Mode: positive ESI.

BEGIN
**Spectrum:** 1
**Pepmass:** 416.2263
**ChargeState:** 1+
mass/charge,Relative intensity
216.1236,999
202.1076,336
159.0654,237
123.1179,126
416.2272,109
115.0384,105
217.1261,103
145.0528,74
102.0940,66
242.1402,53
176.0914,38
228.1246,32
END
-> Likely formula C20H33NO8 ([M+H]+, ion C20H34NO8+). Confidence 0.97. It comes off at 2.8 min.
Candidates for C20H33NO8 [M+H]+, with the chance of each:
COC(=O)CCC(=O)OCCN1C(C)(C)CC(OC(=O)CCC(=O)O)CC1(C)C (in silico) 0.17
none of these 0.83
Peak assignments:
416.2272 C20H34NO8+ (precursor)
242.1402 C12H20NO4+
216.1236 C10H18NO4+
202.1076 C9H16NO4+
159.0654 C7H11O4+
123.1179 C9H15+
115.0384 C5H7O3+

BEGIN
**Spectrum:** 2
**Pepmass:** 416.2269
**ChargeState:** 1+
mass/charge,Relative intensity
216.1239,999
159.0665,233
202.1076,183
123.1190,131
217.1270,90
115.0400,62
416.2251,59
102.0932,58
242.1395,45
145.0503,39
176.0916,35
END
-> Likely formula C20H33NO8 ([M+H]+, ion C20H34NO8+). Confidence 0.98. It comes off at 2.8 min.
Candidates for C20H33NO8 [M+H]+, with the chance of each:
COC(=O)CCC(=O)OCCN1C(C)(C)CC(OC(=O)CCC(=O)O)CC1(C)C (in silico) 0.17
none of these 0.83
Peak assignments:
416.2251 C20H34NO8+ (precursor)
242.1395 C12H20NO4+
216.1239 C10H18NO4+
202.1076 C9H16NO4+
159.0665 C7H11O4+
115.0400 C5H7O3+

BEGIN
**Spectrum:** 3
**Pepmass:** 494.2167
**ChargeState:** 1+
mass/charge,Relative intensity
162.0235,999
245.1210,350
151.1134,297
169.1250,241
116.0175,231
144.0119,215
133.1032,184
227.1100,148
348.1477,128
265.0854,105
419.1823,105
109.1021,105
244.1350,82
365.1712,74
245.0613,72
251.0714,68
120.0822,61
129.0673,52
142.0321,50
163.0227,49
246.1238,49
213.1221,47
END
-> Likely formula C20H35N3O9S ([M+H]+, ion C20H36N3O9S+). Class: Carboxylic acids and derivatives. Confidence 0.91. It comes off at 2.9 min.
Candidates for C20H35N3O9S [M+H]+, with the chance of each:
NC(CCC(=O)NC(CSC(CCCCCCCO)CC(=O)O)C(=O)NCC(=O)O)C(=O)O (in silico) 0.18
none of these 0.82
Peak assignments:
365.1712 C18H25N2O6+
245.1210 C12H21O3S+
244.1350 C15H18NO2+
227.1100 C12H19O2S+
162.0235 C5H8NO3S+
144.0119 C5H6NO2S+
142.0321 C6H8NOS+
129.0673 C5H9N2O2+
120.0822 C8H10N+
116.0175 C4H6NOS+
109.1021 C8H13+

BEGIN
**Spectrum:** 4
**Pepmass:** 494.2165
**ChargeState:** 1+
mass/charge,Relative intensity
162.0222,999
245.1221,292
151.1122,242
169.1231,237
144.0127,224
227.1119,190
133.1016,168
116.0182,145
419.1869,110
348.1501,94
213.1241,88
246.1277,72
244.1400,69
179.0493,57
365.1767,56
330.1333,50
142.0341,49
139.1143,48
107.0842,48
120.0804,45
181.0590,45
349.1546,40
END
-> Likely formula C20H35N3O9S ([M+H]+, ion C20H36N3O9S+). Confidence 0.92. It comes off at 2.9 min.
Candidates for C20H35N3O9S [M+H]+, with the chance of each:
NC(CCC(=O)NC(CSC(CCCCCCCO)CC(=O)O)C(=O)NCC(=O)O)C(=O)O (in silico) 0.18
none of these 0.82
Peak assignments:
419.1869 C18H31N2O7S+ (C2H5NO2 lost)
365.1767 C15H29N2O6S+
348.1501 C15H26NO6S+
245.1221 C12H21O3S+
213.1241 C10H17N2O3+
169.1231 C10H17O2+
162.0222 C5H8NO3S+
151.1122 C10H15O+
144.0127 C5H6NO2S+
142.0341 C2H8NO6+
133.1016 C10H13+
120.0804 C8H10N+

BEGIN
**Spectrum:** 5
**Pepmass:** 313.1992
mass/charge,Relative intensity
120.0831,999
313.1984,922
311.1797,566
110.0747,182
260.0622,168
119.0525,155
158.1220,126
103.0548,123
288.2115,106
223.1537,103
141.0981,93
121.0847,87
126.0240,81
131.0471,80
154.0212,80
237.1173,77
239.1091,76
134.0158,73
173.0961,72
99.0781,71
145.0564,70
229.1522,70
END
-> Unassigned. It comes off at 3.1 min.

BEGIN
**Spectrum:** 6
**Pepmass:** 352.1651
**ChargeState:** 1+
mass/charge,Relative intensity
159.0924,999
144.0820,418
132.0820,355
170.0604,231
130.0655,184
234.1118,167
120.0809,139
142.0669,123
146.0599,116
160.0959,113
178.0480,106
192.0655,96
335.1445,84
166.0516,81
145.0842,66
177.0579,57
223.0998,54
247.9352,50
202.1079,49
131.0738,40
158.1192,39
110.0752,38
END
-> C20H21N3O3, [M+H]+: Trp-Phe or an isomer (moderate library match). NC(Cc1c[nH]c2ccccc12)C(=O)NC(Cc1ccccc1)C(=O)O. It comes off at 3.3 min.
Peak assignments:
170.0604 C11H8NO+
159.0924 C10H11N2+
146.0599 C9H8NO+
144.0820 C10H10N+
132.0820 C9H10N+
130.0655 C9H8N+
120.0809 C8H10N+

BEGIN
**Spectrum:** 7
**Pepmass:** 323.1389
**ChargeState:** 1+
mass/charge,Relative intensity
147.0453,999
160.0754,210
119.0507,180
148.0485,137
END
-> N-(p-Coumaroyl) serotonin, O=C(C=Cc1ccc(O)cc1)NCCc1c[nH]c2ccc(O)cc12; C19H18N2O3, [M+H]+. No standard was run. Class: Indoles and derivatives. Confidence 0.94. It comes off at 3.5 min.
Candidates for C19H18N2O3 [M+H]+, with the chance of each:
N-(p-Coumaroyl) serotonin, O=C(C=Cc1ccc(O)cc1)NCCc1c[nH]c2ccc(O)cc12 0.94
none of these 0.06
Peak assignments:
160.0754 C10H10NO+
147.0453 C9H7O2+ coumaroyl acylium

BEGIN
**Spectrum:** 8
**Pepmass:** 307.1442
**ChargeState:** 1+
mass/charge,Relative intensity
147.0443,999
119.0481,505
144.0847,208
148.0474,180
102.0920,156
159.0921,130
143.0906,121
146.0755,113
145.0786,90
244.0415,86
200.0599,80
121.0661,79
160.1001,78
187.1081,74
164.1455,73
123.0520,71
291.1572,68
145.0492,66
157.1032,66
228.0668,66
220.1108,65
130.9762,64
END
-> Likely formula C19H18N2O2 ([M+H]+, ion C19H19N2O2+). Confidence 0.98. It comes off at 4.3 min.
Candidates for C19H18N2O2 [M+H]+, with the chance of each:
O=C(C=Cc1ccc(O)cc1)NCCc1c[nH]c2ccccc12 0.44
O=C(C=Cc1cccc(O)c1)NCCc1c[nH]c2ccccc12 0.09
none of these 0.47
Peak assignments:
159.0921 C10H11N2+
147.0443 C9H7O2+
121.0661 C8H9O+
102.0920 C5H12NO+

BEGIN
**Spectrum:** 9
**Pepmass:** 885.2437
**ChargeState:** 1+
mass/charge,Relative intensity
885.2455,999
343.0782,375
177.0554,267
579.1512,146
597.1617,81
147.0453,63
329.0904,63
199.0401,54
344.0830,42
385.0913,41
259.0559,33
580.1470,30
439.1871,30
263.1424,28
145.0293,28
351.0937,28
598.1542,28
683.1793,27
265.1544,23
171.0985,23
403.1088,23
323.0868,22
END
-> [M+Na]+ of C40H46O21: COc1cc(C=CC(=O)OCC2OC(COC(C)=O)(OC3OC(COC(C)=O)C(OC(C)=O)C(O)C3OC(C)=O)C(OC(=O)C=Cc3ccc(O)c(OC)c3)C2O)ccc1O, or an isomer much like it. Class: Carboxylic acids and derivatives. Confidence 0.92. It comes off at 4.7 min.
Candidates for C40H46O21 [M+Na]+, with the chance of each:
COc1cc(C=CC(=O)OCC2OC(COC(C)=O)(OC3OC(COC(C)=O)C(OC(C)=O)C(O)C3OC(C)=O)C(OC(=O)C=Cc3ccc(O)c(OC)c3)C2O)ccc1O 0.17
COc1cc(C=CC(=O)OCC2OC(COC(C)=O)(OC3OC(COC(C)=O)C(O)C(OC(C)=O)C3OC(C)=O)C(OC(=O)C=Cc3ccc(O)c(OC)c3)C2O)ccc1O 0.10
COc1cc(C=CC(=O)OCC2OC(COC(C)=O)(OC3OC(COC(C)=O)C(OC(C)=O)C(OC(C)=O)C3O)C(OC(=O)C=Cc3ccc(O)c(OC)c3)C2O)ccc1O 0.06
COc1cc(C=CC(=O)OCC2OC(CO)(OC3OC(COC(C)=O)C(OC(C)=O)C(O)C3OC(C)=O)C(OC(=O)C=Cc3ccc(OC(C)=O)c(OC)c3)C2O)ccc1O (in silico) 0.04
none of these 0.63
Peak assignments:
885.2455 C40H46NaO21+ (precursor)
439.1871 C27H28NaO4+
351.0937 C13H19O11+
199.0401 C12H7O3+
177.0554 C10H9O3+
147.0453 C9H7O2+
145.0293 C9H5O2+

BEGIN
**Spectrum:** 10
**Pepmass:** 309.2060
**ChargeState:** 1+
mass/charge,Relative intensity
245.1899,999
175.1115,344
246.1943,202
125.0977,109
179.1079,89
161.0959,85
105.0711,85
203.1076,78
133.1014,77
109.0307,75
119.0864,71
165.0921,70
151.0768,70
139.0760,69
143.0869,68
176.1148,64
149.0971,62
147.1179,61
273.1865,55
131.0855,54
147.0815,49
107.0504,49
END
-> The ion is C18H29O4+. Confidence 1.00. It comes off at 5.8 min.
Peak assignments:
273.1865 C18H25O2+ (2 H2O lost)
245.1899 C17H25O+ (CH2O2 + H2O lost)
179.1079 C11H15O2+
175.1115 C12H15O+
165.0921 C10H13O2+
161.0959 C11H13O+
151.0768 C9H11O2+
149.0971 C10H13O+
147.1179 C11H15+
147.0815 C10H11O+
143.0869 C11H11+
139.0760 C8H11O2+
133.1014 C10H13+
131.0855 C10H11+
119.0864 C9H11+
107.0504 C7H7O+
105.0711 C8H9+

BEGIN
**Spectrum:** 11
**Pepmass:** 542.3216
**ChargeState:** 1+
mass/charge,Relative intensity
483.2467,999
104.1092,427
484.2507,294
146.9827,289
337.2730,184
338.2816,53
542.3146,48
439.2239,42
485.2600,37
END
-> Likely formula C26H50NO7P ([M+Na]+, ion C26H50NNaO7P+). Class: Glycerophospholipids. Confidence 0.98. It comes off at 5.8 min.
Peak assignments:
483.2467 C23H41NaO7P+ (C3H9N lost)
439.2239 C21H37NaO6P+
146.9827 C2H5NaO4P+

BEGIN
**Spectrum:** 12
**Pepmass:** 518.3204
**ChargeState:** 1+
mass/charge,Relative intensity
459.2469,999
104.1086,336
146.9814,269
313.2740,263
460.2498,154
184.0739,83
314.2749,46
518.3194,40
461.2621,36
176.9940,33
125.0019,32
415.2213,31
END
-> [M+Na]+ of LPC 16:0, C24H50NO7P. Confidence 0.96. It comes off at 6.0 min.
Peak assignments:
518.3194 C24H50NNaO7P+ (precursor)
459.2469 C21H41NaO7P+ (C3H9N lost)
313.2740 C19H37O3+
146.9814 C2H5NaO4P+

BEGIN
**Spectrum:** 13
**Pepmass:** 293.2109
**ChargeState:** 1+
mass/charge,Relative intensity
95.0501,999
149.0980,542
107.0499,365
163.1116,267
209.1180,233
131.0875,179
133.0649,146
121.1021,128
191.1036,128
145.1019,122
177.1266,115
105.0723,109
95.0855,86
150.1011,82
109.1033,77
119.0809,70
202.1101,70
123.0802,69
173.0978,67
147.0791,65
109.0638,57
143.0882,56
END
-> The ion is C18H29O3+. Confidence 1.00. It comes off at 6.9 min.
Peak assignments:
209.1180 C12H17O3+ (C6H12 lost)
163.1116 C11H15O+
145.1019 C11H13+
133.0649 C9H9O+
123.0802 C8H11O+
121.1021 C9H13+
107.0499 C7H7O+
95.0855 C7H11+
95.0501 C6H7O+

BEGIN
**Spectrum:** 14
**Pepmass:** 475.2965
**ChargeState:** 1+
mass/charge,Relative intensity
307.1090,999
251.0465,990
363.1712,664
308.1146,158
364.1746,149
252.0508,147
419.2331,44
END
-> Likely formula C28H43O4P ([M+H]+, ion C28H44O4P+). Confidence 0.90. It comes off at 7.0 min.
Candidates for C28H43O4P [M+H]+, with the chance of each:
bis(2,4-ditert-butylphenyl) hydrogen phosphate, CC(C)(C)c1ccc(OP(=O)(O)Oc2ccc(C(C)(C)C)cc2C(C)(C)C)c(C(C)(C)C)c1 0.30
bis(2,6-ditert-butylphenyl) hydrogen phosphate, CC(C)(C)c1cccc(C(C)(C)C)c1OP(=O)(O)Oc1c(C(C)(C)C)cccc1C(C)(C)C 0.07
CC(C)(C)CC(C)(C)c1ccc(OP(=O)(O)Oc2ccc(C(C)(C)CC(C)(C)C)cc2)cc1 0.04
bis(3,5-ditert-butylphenyl) hydrogen phosphate, CC(C)(C)c1cc(OP(=O)(O)Oc2cc(C(C)(C)C)cc(C(C)(C)C)c2)cc(C(C)(C)C)c1 0.03
none of these 0.56
Peak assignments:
363.1712 C20H28O4P+
307.1090 C16H20O4P+
251.0465 C12H12O4P+

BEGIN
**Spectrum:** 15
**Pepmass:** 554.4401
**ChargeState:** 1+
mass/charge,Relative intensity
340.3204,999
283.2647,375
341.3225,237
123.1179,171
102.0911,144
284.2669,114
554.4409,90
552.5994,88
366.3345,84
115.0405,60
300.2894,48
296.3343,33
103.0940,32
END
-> The ion is C32H60NO6+. Class: Fatty Acyls. Confidence 0.96. It comes off at 7.3 min.
Peak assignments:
554.4409 C32H60NO6+ (precursor)
340.3204 C21H42NO2+
300.2894 C18H38NO2+
283.2647 C18H35O2+
123.1179 C9H15+
102.0911 C5H12NO+

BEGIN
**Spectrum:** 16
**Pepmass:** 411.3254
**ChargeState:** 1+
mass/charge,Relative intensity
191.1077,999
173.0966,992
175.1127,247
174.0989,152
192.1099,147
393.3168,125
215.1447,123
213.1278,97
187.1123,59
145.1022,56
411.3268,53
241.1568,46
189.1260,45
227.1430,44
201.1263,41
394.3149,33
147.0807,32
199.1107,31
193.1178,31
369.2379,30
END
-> The ion is C28H43O2+. Class: Steroids and steroid derivatives. Confidence 1.00. It comes off at 7.8 min.
Peak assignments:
411.3268 C28H43O2+ (precursor)
393.3168 C28H41O+ (H2O lost)
227.1430 C16H19O+
215.1447 C15H19O+
213.1278 C15H17O+
191.1077 C12H15O2+
187.1123 C13H15O+
175.1127 C12H15O+
173.0966 C12H13O+
145.1022 C11H13+

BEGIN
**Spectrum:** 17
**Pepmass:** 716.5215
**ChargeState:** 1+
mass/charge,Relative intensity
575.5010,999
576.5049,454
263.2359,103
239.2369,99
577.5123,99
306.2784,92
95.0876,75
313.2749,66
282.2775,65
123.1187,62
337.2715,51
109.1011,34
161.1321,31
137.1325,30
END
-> Fragments are those of a phosphatidylethanolamine. Mass fits PE 34:2, C39H74NO8P, as [M+H]+. It comes off at 7.9 min.
Peak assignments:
313.2749 C19H37O3+
306.2784 C20H36NO+
239.2369 C16H31O+

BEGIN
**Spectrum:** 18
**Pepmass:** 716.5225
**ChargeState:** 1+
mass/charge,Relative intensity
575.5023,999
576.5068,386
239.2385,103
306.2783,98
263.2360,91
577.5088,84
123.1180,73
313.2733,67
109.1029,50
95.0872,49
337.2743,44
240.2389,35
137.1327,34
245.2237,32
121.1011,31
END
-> Lipid: PE 34:2 (C39H74NO8P, [M+H]+). It comes off at 8.0 min.
Peak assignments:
575.5023 C37H67O4+
337.2743 C21H37O3+
313.2733 C19H37O3+
306.2783 C20H36NO+
239.2385 C16H31O+
123.1180 C9H15+

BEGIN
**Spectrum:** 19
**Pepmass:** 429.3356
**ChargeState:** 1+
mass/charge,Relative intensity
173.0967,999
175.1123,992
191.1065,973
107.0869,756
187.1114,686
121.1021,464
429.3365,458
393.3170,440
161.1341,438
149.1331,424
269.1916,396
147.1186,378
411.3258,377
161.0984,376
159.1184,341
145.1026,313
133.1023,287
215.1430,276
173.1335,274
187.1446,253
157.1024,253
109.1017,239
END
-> Likely formula C28H44O3 ([M+H]+, ion C28H45O3+). Confidence 0.77. It comes off at 8.1 min.
Candidates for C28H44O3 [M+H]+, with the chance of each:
Ergosterol peroxide, CC(C)C(C)C=CC(C)C1CCC2C1(C)CCC1C23C=CC2(CC(O)CCC12C)OO3 0.30
CC(C)CC=CC(C)C1CCC2C1(C)CCC1C23C=CC2(CC(C)(O)CCC12C)OO3 0.09
CC(C)C(C)C=CC(C)C1CCC2(C)C1CCC1C3(C)CCC(O)CC34C=CC12OO4 0.04
none of these 0.57
Peak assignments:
429.3365 C28H45O3+ (precursor)
411.3258 C28H43O2+ (H2O lost)
393.3170 C28H41O+ (2 H2O lost)
269.1916 C19H25O+
215.1430 C15H19O+
191.1065 C12H15O2+
187.1114 C13H15O+
175.1123 C12H15O+
173.1335 C13H17+
173.0967 C12H13O+
161.1341 C12H17+
159.1184 C12H15+
157.1024 C12H13+
149.1331 C11H17+
145.1026 C11H13+
133.1023 C10H13+
121.1021 C9H13+
109.1017 C8H13+
107.0869 C8H11+

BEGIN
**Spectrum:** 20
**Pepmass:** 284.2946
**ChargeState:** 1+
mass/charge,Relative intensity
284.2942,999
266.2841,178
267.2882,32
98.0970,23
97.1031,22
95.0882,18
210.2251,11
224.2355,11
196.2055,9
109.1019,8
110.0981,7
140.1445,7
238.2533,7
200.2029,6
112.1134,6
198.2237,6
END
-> Likely formula C18H37NO ([M+H]+, ion C18H38NO+). Confidence 0.97. It comes off at 8.4 min.
Candidates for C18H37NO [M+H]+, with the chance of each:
N-octadecylidenehydroxylamine, CCCCCCCCCCCCCCCCCC=NO 0.32
N-octadecan-2-ylidenehydroxylamine, CCCCCCCCCCCCCCCCC(C)=NO 0.13
none of these 0.55
Peak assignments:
284.2942 C18H38NO+ (precursor)
266.2841 C18H36N+ (H2O lost)
196.2055 C13H26N+ (C5H12O lost)
109.1019 C8H13+
98.0970 C6H12N+

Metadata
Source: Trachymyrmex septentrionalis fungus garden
Instrument: maXis
Study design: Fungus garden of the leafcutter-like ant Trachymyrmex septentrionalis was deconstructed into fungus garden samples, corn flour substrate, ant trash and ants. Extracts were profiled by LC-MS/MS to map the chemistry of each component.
Extract: dichloromethane:methanol 2:1
Material: fungus garden
Method: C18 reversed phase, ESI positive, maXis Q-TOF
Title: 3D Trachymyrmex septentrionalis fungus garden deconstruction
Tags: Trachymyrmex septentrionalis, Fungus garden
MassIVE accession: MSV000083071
